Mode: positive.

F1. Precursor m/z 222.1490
94.065 4 C6H8N+ (loss of C7H12O2) | 145.101 5 C11H13+ (loss of C2H7NO2) | 157.973 5 | 176.106 4 C11H14NO+ (loss of C2H6O) | 177.102 6 | 189.115 11 C12H15NO+• | 194.116 4 | 204.100 9 | 204.138 100 C13H18NO+ (loss of H2O) | 222.148 75 C13H20NO2+ precursor
Annotation: Ion formula C13H20NO2+; adduct and structure open. Confidence 1.00. Retention time: 4.3 min.

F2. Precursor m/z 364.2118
95.049 3 C6H7O+ | 100.076 10 C5H10NO+ | 105.070 3 C8H9+ | 119.085 3 C9H11+ | 141.054 3 C7H9O3+ | 332.194 4 | 346.168 5 | 346.205 5 | 347.157 4 | 364.212 100 C20H30NO5+ precursor
Annotation: Ion formula C20H30NO5+; adduct and structure open. Confidence 0.91. Retention time: 4.3 min.

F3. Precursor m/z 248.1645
122.060 1 C7H8NO+ (loss of C8H14O) | 162.091 8 C10H12NO+ (loss of C5H10O) | 176.107 1 C11H14NO+ (loss of C4H8O) | 188.106 1 C12H14NO+ (loss of C3H8O) | 202.122 1 C13H16NO+ (loss of C2H6O) | 207.114 1 | 230.097 1 | 230.117 3 | 230.153 3 | 248.165 100 C15H22NO2+ precursor
Annotation: Ion formula C15H22NO2+; adduct and structure open. Confidence 0.99. Retention time: 4.4 min.

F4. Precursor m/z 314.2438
100.076 18 C5H10NO+ | 100.112 66 C6H14N+ | 128.071 10 C6H10NO2+ (loss of C10H22N2O) | 170.154 100 C10H20NO+ (loss of C6H12N2O2) | 187.180 24 C10H23N2O+ (loss of C6H9NO2) | 210.149 51 C12H20NO2+ (loss of C4H12N2O) | 227.175 13 C12H23N2O2+ (loss of C4H9NO) | 228.160 32 C12H22NO3+ (loss of C4H10N2) | 297.217 69 C16H29N2O3+ (loss of NH3) | 314.244 30 C16H32N3O3+ precursor
Annotation: C16H32N3O3+; most likely C16H31N3O3 as [M+H]+. No structure assigned. Class: Fatty Acyls. Confidence 0.93. Retention time: 4.4 min.

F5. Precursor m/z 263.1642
81.070 17 C6H9+ (loss of C10H14O3) | 119.086 9 C9H11+ (loss of C7H12O3) | 121.065 56 C8H9O+ (loss of C8H14O2) | 135.081 7 C9H11O+ (loss of C7H12O2) | 137.096 8 C9H13O+ (loss of C7H10O2) | 147.080 100 C10H11O+ (loss of C6H12O2) | 163.075 7 C10H11O2+ (loss of C6H12O) | 171.080 18 | 227.143 32 C16H19O+ (loss of 2 H2O) | 245.154 11 C16H21O2+ (loss of H2O)
Annotation: Ion formula C16H23O3+; adduct and structure open. Confidence 1.00. Retention time: 4.4 min.

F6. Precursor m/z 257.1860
81.070 6 C6H9+ (loss of C7H16N2O3) | 98.096 100 C6H12N+ (loss of C7H13NO3) | 100.076 6 C5H10NO+ (loss of C8H15NO2) | 111.044 5 C6H7O2+ (loss of C7H18N2O) | 128.071 9 C6H10NO2+ (loss of C7H15NO) | 208.133 19 C12H18NO2+ (loss of CH7NO) | 212.164 11 C12H22NO2+ (loss of CH3NO) | 222.149 5 C13H20NO2+ (loss of H2O + NH3) | 225.160 6 C12H21N2O2+ (loss of CH4O) | 240.159 15 C13H22NO3+ (loss of NH3)
Annotation: C13H25N2O3+; most likely C13H24N2O3 as [M+H]+. No structure assigned. Confidence 0.89. Retention time: 4.4 min.

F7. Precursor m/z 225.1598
98.096 100 C6H12N+ (loss of C6H9NO2) | 100.076 10 C5H10NO+ (loss of C7H11NO) | 123.080 11 C8H11O+ (loss of C4H10N2O) | 128.070 14 C6H10NO2+ (loss of C6H11N) | 179.107 9 C11H15O2+ (loss of CH6N2) | 180.138 22 C11H18NO+ (loss of CH3NO) | 207.101 18 | 207.136 8 | 208.133 36 C12H18NO2+ (loss of NH3) | 225.161 24 C12H21N2O2+ precursor
Annotation: Ion formula C12H21N2O2+; adduct and structure open. Confidence 0.99. Retention time: 4.4 min.

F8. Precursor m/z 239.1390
165.102 17 C9H13N2O+ (loss of C3H6O2) | 189.102 7 C11H13N2O+ (loss of CH6O2) | 197.128 93 C10H17N2O2+ (loss of C2H2O) | 207.113 100 C11H15N2O2+ (loss of CH4O) | 221.129 19 C12H17N2O2+ (loss of H2O) | 239.139 5 C12H19N2O3+ precursor
Annotation: C12H19N2O3+; most likely C12H18N2O3 as [M+H]+. No structure assigned. Confidence 0.92. Retention time: 4.4 min.

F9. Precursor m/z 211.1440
84.081 80 C5H10N+ (loss of C6H9NO2) | 100.076 8 C5H10NO+ (loss of C6H9NO) | 110.060 9 C6H8NO+ (loss of C5H11NO) | 111.044 5 C6H7O2+ (loss of C5H12N2) | 128.071 16 C6H10NO2+ (loss of C5H9N) | 166.123 72 C10H16NO+ (loss of CH3NO) | 194.118 100 C11H16NO2+ (loss of NH3) | 211.145 8 C11H19N2O2+ precursor
Annotation: C11H19N2O2+; most likely C11H18N2O2 as [M+H]+. No structure assigned. Confidence 0.74. Retention time: 4.5 min.

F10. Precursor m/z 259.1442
81.070 8 C6H9+ (loss of C9H10N2O2) | 88.112 3 | 95.049 4 | 126.128 9 | 154.123 4 | 159.117 4 | 184.100 6 | 218.082 4 | 227.118 100 C14H15N2O+ (loss of CH4O) | 259.144 67 C15H19N2O2+ precursor
Annotation: C15H19N2O2+; most likely C15H18N2O2 as [M+H]+. No structure assigned. Confidence 0.78. Retention time: 4.5 min.

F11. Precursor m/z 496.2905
95.049 5 C6H7O+ | 114.091 15 C6H12NO+ | 137.060 3 | 138.091 14 C8H12NO+ | 159.080 5 C11H11O+ | 219.102 7 C13H15O3+ | 237.113 14 C13H17O4+ | 460.269 30 C26H38NO6+ (loss of 2 H2O) | 478.280 100 C26H40NO7+ (loss of H2O) | 496.286 5 C26H42NO8+ precursor
Annotation: Ion formula C26H42NO8+; adduct and structure open. Confidence 1.00. Retention time: 4.5 min.

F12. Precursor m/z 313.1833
95.085 18 C7H11+ | 97.011 23 C5H5S+ | 111.026 30 C6H7S+ | 113.042 26 C6H9S+ | 123.117 20 C9H15+ (loss of C8H14O3S) | 141.037 39 C7H9OS+ (loss of C10H20O2) | 145.101 20 C11H13+ (loss of C6H16O3S) | 157.032 30 C7H9O2S+ (loss of C10H20O) | 295.173 41 C17H27O2S+ (loss of H2O) | 313.184 100 C17H29O3S+ precursor
Annotation: Best ion formula, uncertain: C17H29O3S+. Confidence 0.85. Retention time: 4.5 min.

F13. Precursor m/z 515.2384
120.081 7 C8H10N+ | 204.101 9 C12H14NO2+ | 220.133 11 C13H18NO2+ | 228.102 10 C14H14NO2+ | 246.113 86 C14H16NO3+ | 263.139 30 C14H19N2O3+ | 452.208 8 C26H30NO6+ (loss of CH5NO2) | 469.233 12 C26H33N2O6+ (loss of CH2O2) | 497.228 30 C27H33N2O7+ (loss of H2O) | 515.238 100 C27H35N2O8+ precursor
Annotation: C27H35N2O8+; most likely C27H34N2O8 as [M+H]+. No structure assigned. Confidence 0.87. Retention time: 4.5 min.

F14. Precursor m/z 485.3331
100.112 19 C6H14N+ | 114.091 89 C6H12NO+ | 182.154 23 C11H20NO+ | 209.165 19 C12H21N2O+ | 210.149 100 C12H20NO2+ | 244.202 23 C12H26N3O2+ | 337.212 30 C18H29N2O4+ (loss of C6H16N2O2) | 354.238 17 C18H32N3O4+ (loss of C6H13NO2) | 468.306 18 C24H42N3O6+ (loss of NH3) | 485.334 60 C24H45N4O6+ precursor
Annotation: C24H45N4O6+; most likely C24H44N4O6 as [M+H]+. No structure assigned. Class: Fatty Acyls. Confidence 0.98. Retention time: 4.5 min.

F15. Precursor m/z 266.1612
178.134 9 C10H16N3+ (loss of C2H4N2O2) | 202.122 4 | 203.129 92 C11H15N4+ (loss of CH5NO2) | 206.129 29 C11H16N3O+ (loss of CH4N2O) | 231.124 63 C12H15N4O+ (loss of H2O + NH3) | 232.108 4 | 248.128 4 | 248.150 22 C12H18N5O+ (loss of H2O) | 249.135 17 C12H17N4O2+ (loss of NH3) | 266.161 100 C12H20N5O2+ precursor
Annotation: C12H20N5O2+; most likely C12H19N5O2 as [M+H]+. No structure assigned. Confidence 0.76. Retention time: 4.5 min.

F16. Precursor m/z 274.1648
83.086 7 C6H11+ (loss of C7H13NO5) | 111.080 6 C7H11O+ (loss of C6H13NO4) | 153.091 23 C9H13O2+ (loss of C4H11NO3) | 169.122 14 C10H17O2+ (loss of C3H7NO3) | 179.107 3 | 193.122 5 C12H17O2+ (loss of CH7NO3) | 211.133 100 C12H19O3+ (loss of CH5NO2) | 233.129 6 | 239.128 6 C13H19O4+ (loss of H2O + NH3)
Annotation: Ion formula C13H24NO5+; adduct and structure open. Confidence 1.00. Retention time: 4.5 min.

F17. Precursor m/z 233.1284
96.044 8 C5H6NO+ (loss of C8H11NO) | 124.076 17 C7H10NO+ (loss of C6H7NO) | 130.065 13 C9H8N+ (loss of C4H9NO2) | 138.091 12 C8H12NO+ (loss of C5H5NO) | 156.081 17 C11H10N+ (loss of C2H7NO2) | 160.076 10 C10H10NO+ (loss of C3H7NO) | 188.107 67 C12H14NO+ (loss of CH3NO) | 215.120 11 | 216.102 20 C13H14NO2+ (loss of NH3) | 233.129 100 C13H17N2O2+ precursor
Annotation: Ion formula C13H17N2O2+; adduct and structure open. Confidence 1.00. Retention time: 4.6 min.

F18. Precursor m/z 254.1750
109.101 4 | 152.107 3 | 176.143 10 C12H18N+ (loss of C2H6O3) | 194.154 100 C12H20NO+ (loss of C2H4O2) | 208.133 4 | 219.102 4 | 236.128 7 | 236.164 29 C14H22NO2+ (loss of H2O) | 237.113 5 | 254.175 52 C14H24NO3+ precursor
Annotation: C14H24NO3+; most likely C14H23NO3 as [M+H]+. No structure assigned. Confidence 0.74. Retention time: 4.6 min.

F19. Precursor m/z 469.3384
98.096 27 C6H12N+ | 100.112 19 C6H14N+ | 182.154 19 C11H20NO+ | 198.149 30 C11H20NO2+ | 210.149 100 C12H20NO2+ | 226.144 51 C12H20NO3+ | 337.212 33 C18H29N2O4+ (loss of C6H16N2O) | 354.239 31 C18H32N3O4+ (loss of C6H13NO) | 452.311 21 C24H42N3O5+ (loss of NH3) | 469.338 40 C24H45N4O5+ precursor
Annotation: C24H45N4O5+; most likely C24H44N4O5 as [M+H]+. No structure assigned. Confidence 0.96. Retention time: 4.6 min.

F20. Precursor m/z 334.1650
162.111 7 | 220.097 8 C12H14NO3+ (loss of C6H10O2) | 274.145 7 | 288.160 20 C17H22NO3+ (loss of CH2O2) | 293.150 29 | 298.145 9 C18H20NO3+ (loss of 2 H2O) | 316.155 77 C18H22NO4+ (loss of H2O) | 316.192 18 | 316.228 11 | 334.166 100 C18H24NO5+ precursor
Annotation: Ion formula C18H24NO5+; adduct and structure open. Confidence 0.99. Retention time: 4.6 min.

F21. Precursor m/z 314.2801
88.112 3 C5H14N+ | 100.112 43 C6H14N+ | 117.139 2 C6H17N2+ (loss of C11H19NO2) | 170.154 21 C10H20NO+ (loss of C7H16N2O) | 198.149 39 C11H20NO2+ (loss of C6H16N2) | 209.120 5 | 209.165 16 | 227.175 7 C12H23N2O2+ (loss of C5H13N) | 296.269 3 C17H34N3O+ (loss of H2O) | 314.280 100 C17H36N3O2+ precursor
Annotation: C17H36N3O2+; most likely C17H35N3O2 as [M+H]+. No structure assigned. Confidence 0.98. Retention time: 4.7 min.
Possible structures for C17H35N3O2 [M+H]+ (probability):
- CCCCCNC(=O)CCCCC(=O)NCCCCCCN (in silico) 0.20
- something else 0.80

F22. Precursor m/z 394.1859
285.148 11 C18H21O3+ (loss of C2H7NO4) | 295.132 13 C19H19O3+ (loss of CH9NO4) | 313.146 34 | 331.154 31 C19H23O5+ (loss of CH5NO2) | 341.139 22 C20H21O5+ (loss of 2 H2O + NH3) | 348.145 13 C18H22NO6+ (loss of C2H6O) | 359.149 100 C20H23O6+ (loss of H2O + NH3) | 376.177 19 C20H26NO6+ (loss of H2O) | 377.159 36 C20H25O7+ (loss of NH3) | 394.184 50 C20H28NO7+ precursor
Annotation: C20H28NO7+; most likely C20H24O7 as [M+NH4]+. No structure assigned. Confidence 0.93. Retention time: 4.7 min.

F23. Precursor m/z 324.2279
82.065 8 C5H8N+ | 110.060 76 C6H8NO+ | 180.138 100 C11H18NO+ (loss of C6H12N2O2) | 197.165 14 C11H21N2O+ (loss of C6H9NO2) | 279.093 4 | 289.143 4 | 306.135 6 | 306.172 4 | 307.202 53 C17H27N2O3+ (loss of NH3) | 324.223 23
Annotation: Ion formula C17H30N3O3+; adduct and structure open. Confidence 0.97. Retention time: 4.7 min.

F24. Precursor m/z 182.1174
83.086 5 C6H11+ (loss of C4H5NO2) | 100.112 8 C6H14N+ (loss of C4H2O2) | 122.096 24 C8H12N+ (loss of C2H4O2) | 136.112 8 C9H14N+ (loss of CH2O2) | 140.107 12 C8H14NO+ (loss of C2H2O) | 164.107 67 C10H14NO+ (loss of H2O) | 182.118 100 C10H16NO2+ precursor
Annotation: C10H16NO2+; most likely C10H15NO2 as [M+H]+. No structure assigned. Confidence 0.90. Retention time: 4.8 min.

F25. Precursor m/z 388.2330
88.039 100 C3H6NO2+ | 107.086 35 C8H11+ | 125.060 31 C7H9O2+ | 213.111 29 C11H17O4+ (loss of C8H17NO3) | 265.180 29 C16H25O3+ (loss of C3H9NO4) | 283.190 34 C16H27O4+ (loss of C3H7NO3) | 310.201 21 C17H28NO4+ (loss of C2H6O3) | 347.149 35 | 353.158 22 | 370.222 48 C19H32NO6+ (loss of H2O)
Annotation: Best ion formula, uncertain: C19H34NO7+. Confidence 0.75. Retention time: 4.9 min.

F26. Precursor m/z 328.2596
114.091 100 C6H12NO+ | 131.118 8 C6H15N2O+ (loss of C11H19NO2) | 227.176 14 C12H23N2O2+ (loss of C5H11NO) | 228.160 4 C12H22NO3+ (loss of C5H12N2) | 244.202 7 C12H26N3O2+ (loss of C5H8O) | 265.143 4 | 275.128 4 | 293.138 7 | 311.149 7 | 328.260 22 C17H34N3O3+ precursor
Annotation: C17H34N3O3+; most likely C17H33N3O3 as [M+H]+. No structure assigned. Class: Fatty Acyls. Confidence 0.92. Retention time: 4.9 min.

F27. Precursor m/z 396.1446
158.060 100 C10H8NO+ | 220.073 17 C12H12O4+• | 330.076 10 C20H12NO4+ (loss of C2H10O2) | 343.154 14 | 346.107 20 C21H16NO4+ (loss of CH6O2) | 360.122 18 C22H18NO4+ (loss of 2 H2O) | 361.166 16 | 378.133 53 C22H20NO5+ (loss of H2O) | 379.181 10 | 396.145 53 C22H22NO6+ precursor
Annotation: Ion formula C22H22NO6+; adduct and structure open. Confidence 0.97. Retention time: 4.9 min.

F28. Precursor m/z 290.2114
109.101 2 C8H13+ (loss of C10H15NO2) | 123.080 1 C8H11O+ (loss of C10H17NO) | 127.112 2 C8H15O+ (loss of C10H13NO) | 204.175 15 C14H22N+ (loss of C4H6O2) | 209.154 4 C13H21O2+ (loss of C5H7N) | 227.164 4 | 244.134 1 | 272.129 3 | 272.166 2 | 290.211 100 C18H28NO2+ precursor
Annotation: Ion formula C18H28NO2+; adduct and structure open. Confidence 0.99. Retention time: 4.9 min.

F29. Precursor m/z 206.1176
84.044 4 C4H6NO+ (loss of C8H10O) | 95.086 6 C7H11+ (loss of C5H5NO2) | 123.080 8 C8H11O+ (loss of C4H5NO) | 136.076 2 C8H10NO+ (loss of C4H6O) | 141.978 3 | 150.128 2 C10H16N+ (loss of C2O2) | 164.106 3 C10H14NO+ (loss of C2H2O) | 178.123 13 C11H16NO+ (loss of CO) | 188.107 10 C12H14NO+ (loss of H2O) | 206.118 100 C12H16NO2+ precursor
Annotation: Ion formula C12H16NO2+; adduct and structure open. Confidence 0.99. Retention time: 4.9 min.

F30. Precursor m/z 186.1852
98.096 45 C6H12N+ (loss of C5H12O) | 154.159 10 C10H20N+ (loss of CH4O) | 168.175 7 C11H22N+ (loss of H2O) | 169.182 2 | 186.185 100 C11H24NO+ precursor
Annotation: C11H24NO+; most likely C11H23NO as [M+H]+. No structure assigned. Confidence 0.96. Retention time: 5.0 min.
Possible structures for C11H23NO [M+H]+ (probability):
- 1-hexyl-1-oxidopiperidin-1-ium, CCCCCC[N+]1([O-])CCCCC1 0.29
- something else 0.71

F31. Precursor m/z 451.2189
229.134 27 C14H17N2O+ | 241.133 3 | 256.145 9 C15H18N3O+ (loss of C6H13NO6) | 345.181 46 C19H25N2O4+ (loss of C2H6N2O3) | 363.192 35 C19H27N2O5+ (loss of C2H4N2O2) | 372.192 21 C20H26N3O4+ (loss of CH5NO3) | 389.170 3 | 390.202 12 C20H28N3O5+ (loss of CH3NO2) | 434.192 100 C21H28N3O7+ (loss of NH3)
Annotation: Best ion formula, uncertain: C21H31N4O7+. Confidence 0.55. Retention time: 5.1 min.

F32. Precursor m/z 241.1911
107.086 3 C8H11+ (loss of C5H14N2O2) | 121.101 4 C9H13+ (loss of C4H12N2O2) | 123.081 3 C8H11O+ (loss of C5H14N2O) | 163.112 3 C11H15O+ (loss of C2H10N2O) | 180.138 15 C11H18NO+ (loss of C2H7NO) | 205.123 3 | 223.133 7 | 223.180 12 C13H23N2O+ (loss of H2O) | 224.165 30 C13H22NO2+ (loss of NH3) | 241.191 100 C13H25N2O2+ precursor
Annotation: Ion formula C13H25N2O2+; adduct and structure open. Confidence 0.93. Retention time: 5.1 min.

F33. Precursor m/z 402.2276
89.060 42 | 133.086 23 | 177.111 8 | 246.148 8 C15H20NO2+ (loss of C8H12O3) | 349.163 6 | 356.223 7 C22H30NO3+ (loss of CH2O2) | 361.163 7 | 366.210 8 | 384.217 56 C23H30NO4+ (loss of H2O) | 402.225 100 C23H32NO5+ precursor
Annotation: C23H32NO5+; most likely C23H31NO5 as [M+H]+. No structure assigned. Confidence 0.82. Retention time: 5.1 min.

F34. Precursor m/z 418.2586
93.070 2 C7H9+ | 144.082 3 C10H10N+ | 200.144 8 C14H18N+ | 212.144 4 C15H18N+ | 214.159 11 C15H20N+ | 215.167 18 C15H21N+• | 358.238 2 C22H32NO3+ (loss of C2H4O2) | 377.158 6 | 400.249 3 C24H34NO4+ (loss of H2O) | 418.261 100 C24H36NO5+ precursor
Annotation: Best ion formula, uncertain: C24H36NO5+. Confidence 0.86. Retention time: 5.1 min.

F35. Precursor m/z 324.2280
82.065 10 C5H8N+ | 100.076 9 C5H10NO+ | 110.060 66 C6H8NO+ | 180.138 100 C11H18NO+ (loss of C6H12N2O2) | 197.165 15 C11H21N2O+ (loss of C6H9NO2) | 256.190 9 C14H26NO3+ (loss of C3H4N2) | 289.144 8 | 307.155 8 | 307.202 51 C17H27N2O3+ (loss of NH3) | 324.224 17
Annotation: Ion formula C17H30N3O3+; adduct and structure open. Confidence 0.94. Retention time: 5.2 min.

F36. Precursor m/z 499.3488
100.112 16 C6H14N+ | 114.091 100 C6H12NO+ | 128.071 10 C6H10NO2+ | 182.154 20 C11H20NO+ | 210.149 97 C12H20NO2+ | 241.155 24 C12H21N2O3+ | 242.175 14 C13H24NO3+ | 337.212 18 C18H29N2O4+ (loss of C7H18N2O2) | 369.238 22 C19H33N2O5+ (loss of C6H14N2O) | 499.349 62 C25H47N4O6+ precursor
Annotation: C25H47N4O6+; most likely C25H46N4O6 as [M+H]+. No structure assigned. Class: Fatty Acyls. Confidence 1.00. Retention time: 5.2 min.

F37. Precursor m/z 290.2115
93.070 1 C7H9+ (loss of C11H19NO2) | 95.085 1 C7H11+ (loss of C11H17NO2) | 176.107 1 C11H14NO+ (loss of C7H14O) | 244.134 1 | 249.148 1 | 254.190 2 C18H24N+ (loss of 2 H2O) | 272.131 1 | 272.166 1 | 272.201 7 C18H26NO+ (loss of H2O) | 290.211 100 C18H28NO2+ precursor
Annotation: Ion formula C18H28NO2+; adduct and structure open. Confidence 0.99. Retention time: 5.3 min.

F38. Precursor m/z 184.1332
86.060 16 C4H8NO+ (loss of C6H10O) | 114.055 8 C5H8NO2+ (loss of C5H10) | 119.995 3 | 139.112 3 | 142.050 5 | 156.138 100 C9H18NO+ (loss of CO) | 166.123 9 C10H16NO+ (loss of H2O) | 184.133 54 C10H18NO2+ precursor
Annotation: Ion formula C10H18NO2+; adduct and structure open. Confidence 1.00. Retention time: 5.3 min.

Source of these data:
Source given for the study: environmental samples
Instrument: Q Exactive
Extract: solid phase extraction (PPL), methanol
Material: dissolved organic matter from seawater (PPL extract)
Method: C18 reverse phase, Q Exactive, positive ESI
Project: Lab ETNP 2017 and 2018
